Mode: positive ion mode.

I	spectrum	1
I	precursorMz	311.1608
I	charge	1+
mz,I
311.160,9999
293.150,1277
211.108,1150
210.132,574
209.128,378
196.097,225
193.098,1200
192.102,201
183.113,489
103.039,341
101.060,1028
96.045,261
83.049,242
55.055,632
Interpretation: Ion formula probably C15H23N2O5+. Estimated probability 0.81. It comes off at 141 s.
Peak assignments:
  55.055 C4H7+
  83.049 C5H7O+
  96.045 C5H6NO+
  101.060 C5H9O2+
  103.039 C4H7O3+
  183.113 C9H15N2O2+
  192.102 C11H14NO2+
  193.098 C10H13N2O2+
  196.097 C10H14NO3+
  209.128 C11H17N2O2+
  211.108 C10H15N2O3+
  293.150 C15H21N2O4+ loss of H2O
  311.160 precursor

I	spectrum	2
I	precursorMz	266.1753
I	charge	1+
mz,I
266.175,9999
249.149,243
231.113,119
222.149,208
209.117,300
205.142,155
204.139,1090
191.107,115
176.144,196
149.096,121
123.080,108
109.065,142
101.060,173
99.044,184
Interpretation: The ion is C15H24NO3+. Estimated probability 0.99. It comes off at 141 s.
Peak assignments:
  99.044 C5H7O2+
  101.060 C5H9O2+
  109.065 C7H9O+
  123.080 C8H11O+
  149.096 C10H13O+
  176.144 C12H18N+ loss of C3H6O3
  191.107 C12H15O2+ loss of C3H9NO
  204.139 C13H18NO+ loss of C2H6O2
  209.117 C12H17O3+ loss of C3H7N
  222.149 C13H20NO2+ loss of C2H4O
  249.149 C15H21O3+ loss of NH3
  266.175 precursor

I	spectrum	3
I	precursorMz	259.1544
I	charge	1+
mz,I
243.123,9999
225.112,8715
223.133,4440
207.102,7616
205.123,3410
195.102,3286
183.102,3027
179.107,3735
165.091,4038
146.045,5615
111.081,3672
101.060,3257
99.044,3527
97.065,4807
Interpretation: C13H23O5+; most likely C13H22O5 as [M+H]+. No structure assigned. Estimated probability 0.76. It comes off at 145 s.
Peak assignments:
  97.065 C6H9O+
  99.044 C5H7O2+
  101.060 C5H9O2+
  111.081 C7H11O+
  165.091 C10H13O2+ loss of C3H10O3
  179.107 C11H15O2+ loss of C2H8O3
  183.102 C10H15O3+ loss of C3H8O2
  195.102 C11H15O3+ loss of C2H8O2
  205.123 C13H17O2+ loss of 3 H2O
  207.102 C12H15O3+ loss of CH8O2
  223.133 C13H19O3+ loss of 2 H2O
  225.112 C12H17O4+ loss of CH6O
  243.123 C12H19O5+ loss of CH4

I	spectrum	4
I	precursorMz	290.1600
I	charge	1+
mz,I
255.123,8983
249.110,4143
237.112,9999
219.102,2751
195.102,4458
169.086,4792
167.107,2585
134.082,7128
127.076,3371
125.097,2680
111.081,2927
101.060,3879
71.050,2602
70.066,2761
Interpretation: The ion is C13H24NO6+. Estimated probability 0.99. It comes off at 160 s.
Peak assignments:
  71.050 C4H7O+
  101.060 C5H9O2+
  111.081 C7H11O+
  125.097 C8H13O+
  127.076 C7H11O2+
  167.107 C10H15O2+
  169.086 C9H13O3+
  195.102 C11H15O3+ loss of C2H9NO3
  219.102 C13H15O3+ loss of H9NO3
  237.112 C13H17O4+ loss of 2 H2O + NH3
  255.123 C13H19O5+ loss of H2O + NH3

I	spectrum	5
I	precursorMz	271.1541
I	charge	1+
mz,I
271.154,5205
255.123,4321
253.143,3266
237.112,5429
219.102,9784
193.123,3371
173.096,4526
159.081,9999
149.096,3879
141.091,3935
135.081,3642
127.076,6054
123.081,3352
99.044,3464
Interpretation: The ion is C14H23O5+. Estimated probability 0.91. It comes off at 164 s.
Peak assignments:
  99.044 C5H7O2+
  123.081 C8H11O+
  127.076 C7H11O2+
  135.081 C9H11O+
  141.091 C8H13O2+
  149.096 C10H13O+
  159.081 C11H11O+
  173.096 C12H13O+ loss of C2H10O4
  193.123 C12H17O2+ loss of C2H6O3
  219.102 C13H15O3+ loss of CH8O2
  237.112 C13H17O4+ loss of CH6O
  253.143 C14H21O4+ loss of H2O
  255.123 C13H19O5+ loss of CH4
  271.154 precursor

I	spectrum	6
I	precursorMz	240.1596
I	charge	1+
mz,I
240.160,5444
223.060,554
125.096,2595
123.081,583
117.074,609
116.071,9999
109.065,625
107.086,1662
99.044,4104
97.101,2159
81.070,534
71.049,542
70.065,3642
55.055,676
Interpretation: The ion is C13H22NO3+. Estimated probability 1.00. It comes off at 165 s.
Peak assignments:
  55.055 C4H7+
  70.065 C4H8N+
  71.049 C4H7O+
  81.070 C6H9+
  97.101 C7H13+
  99.044 C5H7O2+
  107.086 C8H11+
  109.065 C7H9O+
  116.071 C5H10NO2+
  123.081 C8H11O+
  125.096 C8H13O+
  240.160 precursor

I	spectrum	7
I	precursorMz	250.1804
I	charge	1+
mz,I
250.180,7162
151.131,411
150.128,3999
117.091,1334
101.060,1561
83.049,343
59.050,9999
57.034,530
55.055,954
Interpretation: The ion is C15H24NO2+. Estimated probability 1.00. It comes off at 167 s.
Peak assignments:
  55.055 C4H7+
  57.034 C3H5O+
  59.050 C3H7O+
  101.060 C5H9O2+
  117.091 C6H13O2+
  150.128 C10H16N+
  250.180 precursor

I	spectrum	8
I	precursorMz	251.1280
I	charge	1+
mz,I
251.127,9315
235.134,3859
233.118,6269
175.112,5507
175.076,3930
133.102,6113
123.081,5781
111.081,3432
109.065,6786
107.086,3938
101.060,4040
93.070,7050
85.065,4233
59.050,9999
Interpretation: The ion is C14H19O4+. Estimated probability 0.98. It comes off at 175 s.
Peak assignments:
  59.050 C3H7O+
  85.065 C5H9O+
  93.070 C7H9+
  101.060 C5H9O2+
  107.086 C8H11+
  109.065 C7H9O+
  111.081 C7H11O+
  123.081 C8H11O+
  133.102 C10H13+
  175.076 C11H11O2+ loss of C3H8O2
  175.112 C12H15O+ loss of C2H4O3
  233.118 C14H17O3+ loss of H2O
  251.127 precursor

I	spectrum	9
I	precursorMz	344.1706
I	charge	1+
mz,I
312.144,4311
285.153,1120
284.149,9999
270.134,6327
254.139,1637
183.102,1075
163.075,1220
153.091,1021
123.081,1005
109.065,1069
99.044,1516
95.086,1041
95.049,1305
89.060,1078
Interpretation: Ion formula probably C16H26NO7+. Estimated probability 0.58. It comes off at 178 s.
Peak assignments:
  89.060 C4H9O2+
  95.049 C6H7O+
  95.086 C7H11+
  99.044 C5H7O2+
  109.065 C7H9O+
  123.081 C8H11O+
  153.091 C9H13O2+
  163.075 C10H11O2+
  183.102 C10H15O3+
  254.139 C13H20NO4+ loss of C3H6O3
  270.134 C13H20NO5+ loss of C3H6O2
  284.149 C14H22NO5+ loss of C2H4O2
  312.144 C15H22NO6+ loss of CH4O

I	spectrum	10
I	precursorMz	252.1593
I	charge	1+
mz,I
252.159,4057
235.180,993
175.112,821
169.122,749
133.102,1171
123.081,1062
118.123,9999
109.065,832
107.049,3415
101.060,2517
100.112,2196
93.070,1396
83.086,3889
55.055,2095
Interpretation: The ion is C14H22NO3+. Estimated probability 1.00. It comes off at 179 s.
Peak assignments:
  55.055 C4H7+
  83.086 C6H11+
  93.070 C7H9+
  100.112 C6H14N+
  101.060 C5H9O2+
  107.049 C7H7O+
  109.065 C7H9O+
  118.123 C6H16NO+
  123.081 C8H11O+
  133.102 C10H13+
  169.122 C10H17O2+ loss of C4H5NO
  175.112 C12H15O+ loss of C2H7NO2
  252.159 precursor

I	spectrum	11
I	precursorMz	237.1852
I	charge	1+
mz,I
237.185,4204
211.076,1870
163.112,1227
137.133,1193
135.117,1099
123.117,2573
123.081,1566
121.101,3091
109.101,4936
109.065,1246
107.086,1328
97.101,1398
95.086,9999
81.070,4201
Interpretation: C15H25O2+; most likely C15H24O2 as [M+H]+. No structure assigned. Estimated probability 0.84. It comes off at 190 s.
Peak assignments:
  81.070 C6H9+
  95.086 C7H11+
  97.101 C7H13+
  107.086 C8H11+
  109.065 C7H9O+
  109.101 C8H13+
  121.101 C9H13+
  123.081 C8H11O+
  123.117 C9H15+
  135.117 C10H15+
  137.133 C10H17+
  163.112 C11H15O+ loss of C4H10O
  237.185 precursor

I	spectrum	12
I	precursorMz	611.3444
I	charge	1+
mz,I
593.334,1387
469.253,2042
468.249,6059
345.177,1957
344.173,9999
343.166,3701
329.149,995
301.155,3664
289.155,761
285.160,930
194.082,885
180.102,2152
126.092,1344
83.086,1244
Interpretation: C33H47N4O7+; most likely C33H46N4O7 as [M+H]+. No structure assigned. Estimated probability 0.97. It comes off at 197 s.
Peak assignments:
  83.086 C6H11+
  126.092 C7H12NO+
  180.102 C10H14NO2+
  194.082 C10H12NO3+
  285.160 C17H21N2O2+
  289.155 C16H21N2O3+
  301.155 C17H21N2O3+
  329.149 C18H21N2O4+
  343.166 C19H23N2O4+
  344.173 C19H24N2O4+•
  468.249 C26H34N3O5+
  593.334 C33H45N4O6+ loss of H2O

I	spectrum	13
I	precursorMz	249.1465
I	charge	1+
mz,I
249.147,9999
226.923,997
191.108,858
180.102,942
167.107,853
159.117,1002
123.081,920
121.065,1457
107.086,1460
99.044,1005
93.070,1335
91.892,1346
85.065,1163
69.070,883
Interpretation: C13H22NaO3+; most likely C13H22O3 as [M+Na]+. No structure assigned. Another ion of the same compound would help confirm this. Estimated probability 0.91. It comes off at 205 s.
Peak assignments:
  69.070 C5H9+
  85.065 C5H9O+
  93.070 C7H9+
  99.044 C5H7O2+
  107.086 C8H11+
  121.065 C8H9O+
  123.081 C8H11O+
  159.117 C12H15+ loss of CH7NaO3
  167.107 C10H15O2+ loss of C3H7NaO
  249.147 precursor

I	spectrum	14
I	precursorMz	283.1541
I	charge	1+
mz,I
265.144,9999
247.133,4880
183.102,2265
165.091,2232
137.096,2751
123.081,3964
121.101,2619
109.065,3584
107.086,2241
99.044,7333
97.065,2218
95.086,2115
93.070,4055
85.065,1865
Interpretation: The ion is C15H23O5+. Estimated probability 1.00. It comes off at 205 s.
Peak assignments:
  85.065 C5H9O+
  93.070 C7H9+
  95.086 C7H11+
  97.065 C6H9O+
  99.044 C5H7O2+
  107.086 C8H11+
  109.065 C7H9O+
  121.101 C9H13+
  123.081 C8H11O+
  137.096 C9H13O+
  165.091 C10H13O2+
  183.102 C10H15O3+
  247.133 C15H19O3+ loss of 2 H2O
  265.144 C15H21O4+ loss of H2O

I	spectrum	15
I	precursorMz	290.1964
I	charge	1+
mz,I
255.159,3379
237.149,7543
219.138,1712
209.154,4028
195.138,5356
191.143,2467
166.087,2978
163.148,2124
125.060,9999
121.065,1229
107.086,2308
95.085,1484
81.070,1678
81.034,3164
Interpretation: C14H28NO5+; most likely C14H24O5 as [M+NH4]+. No structure assigned. Estimated probability 0.97. It comes off at 211 s.
Peak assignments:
  81.034 C5H5O+
  81.070 C6H9+
  95.085 C7H11+
  107.086 C8H11+
  121.065 C8H9O+
  125.060 C7H9O2+
  163.148 C12H19+
  191.143 C13H19O+ loss of CH9NO4
  195.138 C12H19O2+ loss of C2H9NO3
  209.154 C13H21O2+ loss of CH7NO3
  219.138 C14H19O2+ loss of H9NO3
  237.149 C14H21O3+ loss of 2 H2O + NH3
  255.159 C14H23O4+ loss of H2O + NH3

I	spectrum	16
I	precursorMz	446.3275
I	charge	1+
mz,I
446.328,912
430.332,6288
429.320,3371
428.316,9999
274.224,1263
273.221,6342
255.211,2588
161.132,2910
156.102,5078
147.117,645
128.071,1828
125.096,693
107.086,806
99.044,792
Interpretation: The ion is C27H44NO4+. Estimated probability 1.00. It comes off at 215 s.
Peak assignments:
  99.044 C5H7O2+
  107.086 C8H11+
  125.096 C8H13O+
  128.071 C6H10NO2+
  147.117 C11H15+
  156.102 C8H14NO2+
  161.132 C12H17+
  255.211 C19H27+
  273.221 C19H29O+
  428.316 C27H42NO3+ loss of H2O
  446.328 precursor

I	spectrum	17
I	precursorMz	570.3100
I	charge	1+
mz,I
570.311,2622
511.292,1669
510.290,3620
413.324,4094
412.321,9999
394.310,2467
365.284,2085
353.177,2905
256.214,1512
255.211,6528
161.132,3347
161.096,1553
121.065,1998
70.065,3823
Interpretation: C29H48NO8S+; most likely C29H47NO8S as [M+H]+. No structure assigned. Estimated probability 0.93. It comes off at 221 s.
Peak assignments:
  70.065 C4H8N+
  121.065 C8H9O+
  161.096 C11H13O+
  161.132 C12H17+
  255.211 C19H27+
  353.177 C19H29O4S+
  365.284 C26H37O+
  394.310 C27H40NO+
  412.321 C27H42NO2+
  510.290 C27H44NO6S+ loss of C2H4O2
  570.311 precursor

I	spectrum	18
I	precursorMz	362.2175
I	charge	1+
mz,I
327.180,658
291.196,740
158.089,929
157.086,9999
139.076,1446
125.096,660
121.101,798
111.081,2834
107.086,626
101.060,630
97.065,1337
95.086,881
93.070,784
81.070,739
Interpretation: C17H32NO7+; most likely C17H28O7 as [M+NH4]+. No structure assigned. Estimated probability 0.94. It comes off at 225 s.
Peak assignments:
  81.070 C6H9+
  93.070 C7H9+
  95.086 C7H11+
  97.065 C6H9O+
  101.060 C5H9O2+
  107.086 C8H11+
  111.081 C7H11O+
  121.101 C9H13+
  125.096 C8H13O+
  139.076 C8H11O2+
  157.086 C8H13O3+
  327.180 C17H27O6+ loss of H2O + NH3
Possible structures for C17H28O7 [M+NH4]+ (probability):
  Monic acid A, CC(=CC(=O)O)CC1OCC(CC2OC2C(C)C(C)O)C(O)C1O: 0.28
  something else: 0.72

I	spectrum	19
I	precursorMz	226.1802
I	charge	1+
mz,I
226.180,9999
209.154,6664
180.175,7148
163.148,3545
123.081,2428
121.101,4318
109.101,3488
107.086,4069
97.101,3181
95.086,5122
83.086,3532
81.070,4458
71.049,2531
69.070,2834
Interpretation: The ion is C13H24NO2+. Estimated probability 1.00. It comes off at 230 s.
Peak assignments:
  69.070 C5H9+
  71.049 C4H7O+
  81.070 C6H9+
  83.086 C6H11+
  95.086 C7H11+
  97.101 C7H13+
  107.086 C8H11+
  109.101 C8H13+
  121.101 C9H13+
  123.081 C8H11O+
  163.148 C12H19+ loss of CH5NO2
  180.175 C12H22N+ loss of CH2O2
  209.154 C13H21O2+ loss of NH3
  226.180 precursor

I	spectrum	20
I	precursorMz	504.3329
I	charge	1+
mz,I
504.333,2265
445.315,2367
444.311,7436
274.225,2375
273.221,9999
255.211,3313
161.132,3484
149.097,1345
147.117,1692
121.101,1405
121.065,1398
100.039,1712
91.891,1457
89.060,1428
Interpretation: C29H46NO6+; most likely C29H45NO6 as [M+H]+. No structure assigned. Likely class: Steroids and steroid derivatives. Estimated probability 0.93. It comes off at 234 s.
Peak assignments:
  100.039 C4H6NO2+
  121.065 C8H9O+
  121.101 C9H13+
  147.117 C11H15+
  149.097 C10H13O+
  161.132 C12H17+
  255.211 C19H27+
  273.221 C19H29O+
  444.311 C27H42NO4+ loss of C2H4O2
  504.333 precursor

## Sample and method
Source: Homo sapiens
Instrument: Q Exactive
Study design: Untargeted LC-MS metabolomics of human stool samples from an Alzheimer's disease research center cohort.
Material: stool
Title: U19 Stanford ADRC Samples
Accession: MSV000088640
